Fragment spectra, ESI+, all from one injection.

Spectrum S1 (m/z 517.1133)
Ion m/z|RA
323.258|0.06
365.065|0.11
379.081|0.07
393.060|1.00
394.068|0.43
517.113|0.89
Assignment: Likely formula C28H20O10 ([M+H]+, ion C28H21O10+). Elutes at 2939 s.
Peak formulas, by exact mass: 365.065 C20H13O7+ | 379.081 C21H15O7+ | 393.060 C21H13O8+ | 394.068 C21H14O8+• | 517.113 C28H21O10+ precursor

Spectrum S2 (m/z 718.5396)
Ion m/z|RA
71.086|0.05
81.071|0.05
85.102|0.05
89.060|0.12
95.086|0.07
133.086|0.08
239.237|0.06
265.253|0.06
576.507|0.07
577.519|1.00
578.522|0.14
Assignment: phosphatidylethanolamine; PE 34:1; C39H76NO8P; [M+H]+. Sum composition; the individual chains are not resolved. Elutes at 2935 s.
Peak formulas, by exact mass: 71.086 C5H11+ | 81.071 C6H9+ | 85.102 C6H13+ | 95.086 C7H11+ | 239.237 C16H31O+ | 265.253 C18H33O+ | 577.519 C37H69O4+

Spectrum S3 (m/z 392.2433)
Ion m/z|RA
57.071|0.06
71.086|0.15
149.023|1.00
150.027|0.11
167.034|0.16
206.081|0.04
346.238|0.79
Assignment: Best ion formula, uncertain: C22H34NO5+. Elutes at 2917 s.
Peak formulas, by exact mass: 57.071 C4H9+ | 71.086 C5H11+ | 149.023 C8H5O3+ | 167.034 C8H7O4+ | 206.081 C11H12NO3+ | 346.238 C21H32NO3+ (loss of CH2O2)

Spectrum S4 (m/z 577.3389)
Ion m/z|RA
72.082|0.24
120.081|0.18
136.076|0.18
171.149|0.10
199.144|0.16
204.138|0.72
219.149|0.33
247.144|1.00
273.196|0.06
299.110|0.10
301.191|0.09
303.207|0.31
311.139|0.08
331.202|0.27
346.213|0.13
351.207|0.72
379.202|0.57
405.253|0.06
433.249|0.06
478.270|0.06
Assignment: Likely formula C33H44N4O5 ([M+H]+, ion C33H45N4O5+). Class: Carboxylic acids and derivatives. Elutes at 2892 s.
Possible structures for C33H44N4O5 [M+H]+ (probability): CC(C)=CCOc1ccc(CC2NC(=O)C(C(C)C)NC(=O)C(C(C)C)NC(=O)C(Cc3ccccc3)NC2=O)cc1 (in silico) 10% | CC(C)=CCOc1ccc(CC2NC(=O)C(Cc3ccccc3)NC(=O)C(C(C)C)NC(=O)C(C(C)C)NC2=O)cc1 (in silico) 4% | other 86%
Peak formulas, by exact mass: 72.082 C4H10N+ | 120.081 C8H10N+ | 136.076 C8H10NO+ | 171.149 C9H19N2O+ | 199.144 C10H19N2O2+ | 204.138 C13H18NO+ | 219.149 C13H19N2O+ | 247.144 C14H19N2O2+ | 273.196 C17H25N2O+ | 301.191 C18H25N2O2+ | 303.207 C18H27N2O2+ | 311.139 C18H19N2O3+ | 331.202 C19H27N2O3+ | 346.213 C19H28N3O3+ | 351.207 C22H27N2O2+ | 379.202 C23H27N2O3+ | 405.253 C26H33N2O2+ | 433.249 C27H33N2O3+ | 478.270 C28H36N3O4+ (loss of C5H9NO)

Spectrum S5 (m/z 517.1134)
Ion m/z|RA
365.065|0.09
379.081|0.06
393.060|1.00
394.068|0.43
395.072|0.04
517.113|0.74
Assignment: Likely formula C28H20O10 ([M+H]+, ion C28H21O10+). Elutes at 2901 s.
Peak formulas, by exact mass: 365.065 C20H13O7+ | 379.081 C21H15O7+ | 393.060 C21H13O8+ | 394.068 C21H14O8+• | 517.113 C28H21O10+ precursor

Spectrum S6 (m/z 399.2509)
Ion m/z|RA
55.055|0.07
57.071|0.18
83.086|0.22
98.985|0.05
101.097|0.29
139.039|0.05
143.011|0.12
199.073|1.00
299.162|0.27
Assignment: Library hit: Tri(butoxyethyl)phosphate; C18H39O7P; [M+H]+; C(COCCCC)OP(=O)(OCCOCCCC)OCCOCCCC. Elutes at 2914 s.
Peak formulas, by exact mass: 57.071 C4H9+ | 83.086 C6H11+ | 98.985 H4O4P+ | 101.097 C6H13O+ | 143.011 C2H8O5P+ | 199.073 C6H16O5P+ | 299.162 C12H28O6P+

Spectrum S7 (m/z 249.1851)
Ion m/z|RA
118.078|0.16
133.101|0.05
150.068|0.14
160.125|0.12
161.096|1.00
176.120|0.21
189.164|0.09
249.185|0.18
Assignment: Best ion formula, uncertain: C16H25O2+. Elutes at 2924 s.
Peak formulas, by exact mass: 118.078 C9H10+• | 133.101 C10H13+ | 150.068 C9H10O2+• | 160.125 C12H16+• | 161.096 C11H13O+ (loss of C5H12O) | 176.120 C12H16O+• | 189.164 C14H21+ (loss of C2H4O2) | 249.185 C16H25O2+ precursor

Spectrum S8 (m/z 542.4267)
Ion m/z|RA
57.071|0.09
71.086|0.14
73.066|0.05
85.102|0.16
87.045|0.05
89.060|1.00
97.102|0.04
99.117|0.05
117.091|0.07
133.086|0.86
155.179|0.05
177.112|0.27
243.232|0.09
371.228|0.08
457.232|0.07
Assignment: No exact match. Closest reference: Polidocanol, CCCCCCCCCCCCOCCOCCOCCOCCOCCOCCOCCOCCOCCO ([M+NH4]+ 600.4681), shifted by -58.0419 (-C3H6O). (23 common, 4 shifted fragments) Ion C27H60NO9+, neutral C27H56O9. Elutes at 2947 s.
Peak formulas, by exact mass: 57.071 C4H9+ | 71.086 C5H11+ | 73.066 C4H9O+ | 85.102 C6H13+ | 87.045 C4H7O2+ | 89.060 C4H9O2+ | 97.102 C7H13+ | 99.117 C7H15+ | 117.091 C6H13O2+ | 133.086 C6H13O3+ | 155.179 C11H23+ | 177.112 C8H17O4+ | 243.232 C15H31O2+ | 371.228 C16H35O9+

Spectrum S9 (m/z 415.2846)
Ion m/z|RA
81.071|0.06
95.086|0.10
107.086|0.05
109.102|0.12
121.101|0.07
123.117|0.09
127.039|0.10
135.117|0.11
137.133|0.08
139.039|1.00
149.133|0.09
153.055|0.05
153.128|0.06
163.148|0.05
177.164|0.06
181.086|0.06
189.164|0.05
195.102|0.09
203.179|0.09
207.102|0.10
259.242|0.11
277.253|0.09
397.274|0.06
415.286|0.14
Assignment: Composition C26H39O4+; not identified further. Elutes at 2889 s.
Peak formulas, by exact mass: 81.071 C6H9+ | 95.086 C7H11+ | 107.086 C8H11+ | 109.102 C8H13+ | 121.101 C9H13+ | 123.117 C9H15+ | 127.039 C6H7O3+ | 135.117 C10H15+ | 137.133 C10H17+ | 139.039 C7H7O3+ | 149.133 C11H17+ | 153.055 C8H9O3+ | 153.128 C10H17O+ | 163.148 C12H19+ | 177.164 C13H21+ | 181.086 C10H13O3+ | 189.164 C14H21+ | 195.102 C11H15O3+ | 203.179 C15H23+ | 207.102 C12H15O3+ | 259.242 C19H31+ | 277.253 C19H33O+ | 397.274 C26H37O3+ (loss of H2O) | 415.286 C26H39O4+ precursor

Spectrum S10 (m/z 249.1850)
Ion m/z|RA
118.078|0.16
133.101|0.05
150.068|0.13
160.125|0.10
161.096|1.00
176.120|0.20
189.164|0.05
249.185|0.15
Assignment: Composition C16H25O2+; not identified further. Elutes at 2941 s.
Peak formulas, by exact mass: 118.078 C9H10+• | 133.101 C10H13+ | 150.068 C9H10O2+• | 160.125 C12H16+• | 161.096 C11H13O+ (loss of C5H12O) | 176.120 C12H16O+• | 189.164 C14H21+ (loss of C2H4O2) | 249.185 C16H25O2+ precursor

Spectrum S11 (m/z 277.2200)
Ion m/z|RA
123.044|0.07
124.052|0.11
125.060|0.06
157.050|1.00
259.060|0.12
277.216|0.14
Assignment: No annotation. Elutes at 2892 s.

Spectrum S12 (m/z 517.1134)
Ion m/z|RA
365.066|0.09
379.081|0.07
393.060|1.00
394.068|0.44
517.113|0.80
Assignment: Likely formula C28H20O10 ([M+H]+, ion C28H21O10+). Elutes at 2921 s.
Peak formulas, by exact mass: 365.066 C20H13O7+ | 379.081 C21H15O7+ | 393.060 C21H13O8+ | 394.068 C21H14O8+• | 517.113 C28H21O10+ precursor

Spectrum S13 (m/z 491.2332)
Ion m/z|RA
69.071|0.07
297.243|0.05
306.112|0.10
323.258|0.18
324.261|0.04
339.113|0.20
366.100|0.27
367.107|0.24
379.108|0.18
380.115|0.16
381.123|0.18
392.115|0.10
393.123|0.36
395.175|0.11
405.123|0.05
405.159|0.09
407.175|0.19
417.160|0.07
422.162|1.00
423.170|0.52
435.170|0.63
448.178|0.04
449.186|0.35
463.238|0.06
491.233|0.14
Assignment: Composition C32H31N2O3+; not identified further. Class: Prenol lipids. Elutes at 2929 s.
Peak formulas, by exact mass: 69.071 C5H9+ | 306.112 C19H16NO3+ | 339.113 C22H15N2O2+ | 366.100 C23H14N2O3+• | 367.107 C23H15N2O3+ | 379.108 C24H15N2O3+ | 380.115 C24H16N2O3+• | 381.123 C24H17N2O3+ | 393.123 C25H17N2O3+ (loss of C7H14) | 395.175 C26H23N2O2+ (loss of C6H8O) | 405.123 C26H17N2O3+ (loss of C6H14) | 405.159 C27H21N2O2+ (loss of C5H10O) | 407.175 C27H23N2O2+ (loss of C5H8O) | 417.160 C28H21N2O2+ (loss of C4H10O) | 422.162 C27H22N2O3+• | 423.170 C27H23N2O3+ (loss of C5H8) | 435.170 C28H23N2O3+ (loss of C4H8) | 449.186 C29H25N2O3+ (loss of C3H6) | 463.238 C31H31N2O2+ (loss of CO) | 491.233 C32H31N2O3+ precursor

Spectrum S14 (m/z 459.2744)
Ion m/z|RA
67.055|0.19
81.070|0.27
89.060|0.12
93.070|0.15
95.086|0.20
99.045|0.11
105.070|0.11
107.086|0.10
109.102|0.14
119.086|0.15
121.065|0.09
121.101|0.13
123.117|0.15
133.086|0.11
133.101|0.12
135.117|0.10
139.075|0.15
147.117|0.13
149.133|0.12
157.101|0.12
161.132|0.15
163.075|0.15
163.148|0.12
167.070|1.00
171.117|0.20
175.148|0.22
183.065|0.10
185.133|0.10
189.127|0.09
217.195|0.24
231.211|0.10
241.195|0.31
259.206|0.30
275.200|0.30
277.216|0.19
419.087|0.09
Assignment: Composition C27H39O6+; not identified further. Elutes at 2910 s.
Peak formulas, by exact mass: 67.055 C5H7+ | 81.070 C6H9+ | 93.070 C7H9+ | 95.086 C7H11+ | 99.045 C5H7O2+ | 105.070 C8H9+ | 107.086 C8H11+ | 109.102 C8H13+ | 119.086 C9H11+ | 121.065 C8H9O+ | 121.101 C9H13+ | 123.117 C9H15+ | 133.101 C10H13+ | 135.117 C10H15+ | 139.075 C8H11O2+ | 147.117 C11H15+ | 149.133 C11H17+ | 157.101 C12H13+ | 161.132 C12H17+ | 163.075 C10H11O2+ | 163.148 C12H19+ | 167.070 C9H11O3+ | 171.117 C13H15+ | 175.148 C13H19+ | 183.065 C9H11O4+ | 185.133 C14H17+ | 189.127 C13H17O+ | 217.195 C16H25+ | 231.211 C17H27+ | 241.195 C18H25+ | 259.206 C18H27O+ | 275.200 C18H27O2+ | 277.216 C18H29O2+

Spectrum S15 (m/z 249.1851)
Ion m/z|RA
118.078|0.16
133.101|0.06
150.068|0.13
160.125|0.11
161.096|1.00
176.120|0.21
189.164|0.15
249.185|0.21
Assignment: Best ion formula, uncertain: C16H25O2+. Elutes at 2900 s.
Peak formulas, by exact mass: 118.078 C9H10+• | 133.101 C10H13+ | 150.068 C9H10O2+• | 160.125 C12H16+• | 161.096 C11H13O+ (loss of C5H12O) | 176.120 C12H16O+• | 189.164 C14H21+ (loss of C2H4O2) | 249.185 C16H25O2+ precursor

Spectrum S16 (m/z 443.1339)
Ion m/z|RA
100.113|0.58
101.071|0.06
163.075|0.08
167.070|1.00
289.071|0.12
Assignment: Composition C23H23O9+; not identified further. Elutes at 2945 s.
Peak formulas, by exact mass: 163.075 C10H11O2+ | 167.070 C9H11O3+ | 289.071 C15H13O6+

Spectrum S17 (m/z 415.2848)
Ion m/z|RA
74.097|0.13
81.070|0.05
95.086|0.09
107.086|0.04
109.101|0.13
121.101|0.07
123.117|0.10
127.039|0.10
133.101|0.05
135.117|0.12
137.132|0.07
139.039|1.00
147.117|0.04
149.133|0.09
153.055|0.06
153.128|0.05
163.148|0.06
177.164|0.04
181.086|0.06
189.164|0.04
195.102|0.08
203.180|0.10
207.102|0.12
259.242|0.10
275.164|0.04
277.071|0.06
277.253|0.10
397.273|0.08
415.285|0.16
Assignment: Composition C26H39O4+; not identified further. Elutes at 2905 s.
Peak formulas, by exact mass: 81.070 C6H9+ | 95.086 C7H11+ | 107.086 C8H11+ | 109.101 C8H13+ | 121.101 C9H13+ | 123.117 C9H15+ | 127.039 C6H7O3+ | 133.101 C10H13+ | 135.117 C10H15+ | 137.132 C10H17+ | 139.039 C7H7O3+ | 147.117 C11H15+ | 149.133 C11H17+ | 153.055 C8H9O3+ | 153.128 C10H17O+ | 163.148 C12H19+ | 177.164 C13H21+ | 181.086 C10H13O3+ | 189.164 C14H21+ | 195.102 C11H15O3+ | 203.180 C15H23+ | 207.102 C12H15O3+ | 259.242 C19H31+ | 275.164 C17H23O3+ | 277.253 C19H33O+ | 397.273 C26H37O3+ (loss of H2O) | 415.285 C26H39O4+ precursor

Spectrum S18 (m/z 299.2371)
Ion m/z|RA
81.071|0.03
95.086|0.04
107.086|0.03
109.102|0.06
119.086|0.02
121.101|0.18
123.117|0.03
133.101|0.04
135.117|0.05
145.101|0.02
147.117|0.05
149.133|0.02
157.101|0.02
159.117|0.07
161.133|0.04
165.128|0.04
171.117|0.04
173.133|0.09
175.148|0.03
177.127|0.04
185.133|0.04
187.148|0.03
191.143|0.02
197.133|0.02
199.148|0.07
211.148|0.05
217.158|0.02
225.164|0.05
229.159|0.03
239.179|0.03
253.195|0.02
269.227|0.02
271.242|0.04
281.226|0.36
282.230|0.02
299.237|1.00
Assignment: Composition C21H31O+; not identified further. Elutes at 2928 s.
Peak formulas, by exact mass: 81.071 C6H9+ | 95.086 C7H11+ | 107.086 C8H11+ | 109.102 C8H13+ | 119.086 C9H11+ | 121.101 C9H13+ | 123.117 C9H15+ | 133.101 C10H13+ | 135.117 C10H15+ | 145.101 C11H13+ | 147.117 C11H15+ | 149.133 C11H17+ | 157.101 C12H13+ | 159.117 C12H15+ | 161.133 C12H17+ | 165.128 C11H17O+ | 171.117 C13H15+ | 173.133 C13H17+ | 175.148 C13H19+ | 177.127 C12H17O+ | 185.133 C14H17+ | 187.148 C14H19+ | 191.143 C13H19O+ | 197.133 C15H17+ | 199.148 C15H19+ | 211.148 C16H19+ (loss of C5H12O) | 217.158 C15H21O+ (loss of C6H10) | 225.164 C17H21+ (loss of C4H10O) | 229.159 C16H21O+ (loss of C5H10) | 239.179 C18H23+ (loss of C3H8O) | 253.195 C19H25+ (loss of C2H6O) | 269.227 C20H29+ (loss of CH2O) | 271.242 C20H31+ (loss of CO) | 281.226 C21H29+ (loss of H2O) | 299.237 C21H31O+ precursor

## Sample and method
Organism: Aspergillus nidulans
Mass spectrometer: Q Exactive
Preparation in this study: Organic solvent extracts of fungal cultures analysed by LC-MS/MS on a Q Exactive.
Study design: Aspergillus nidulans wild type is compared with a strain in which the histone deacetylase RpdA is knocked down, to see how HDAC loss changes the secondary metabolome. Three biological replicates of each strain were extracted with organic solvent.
Sample metadata: genotype: rpdA knockdown; strain: FGSC A4; extract: organic solvent extract
Title: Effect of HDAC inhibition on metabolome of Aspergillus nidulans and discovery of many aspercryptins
Tags: HDAC inhibition, natural products, Secondary Metabolites, aspercryptin, fellutamide
MassIVE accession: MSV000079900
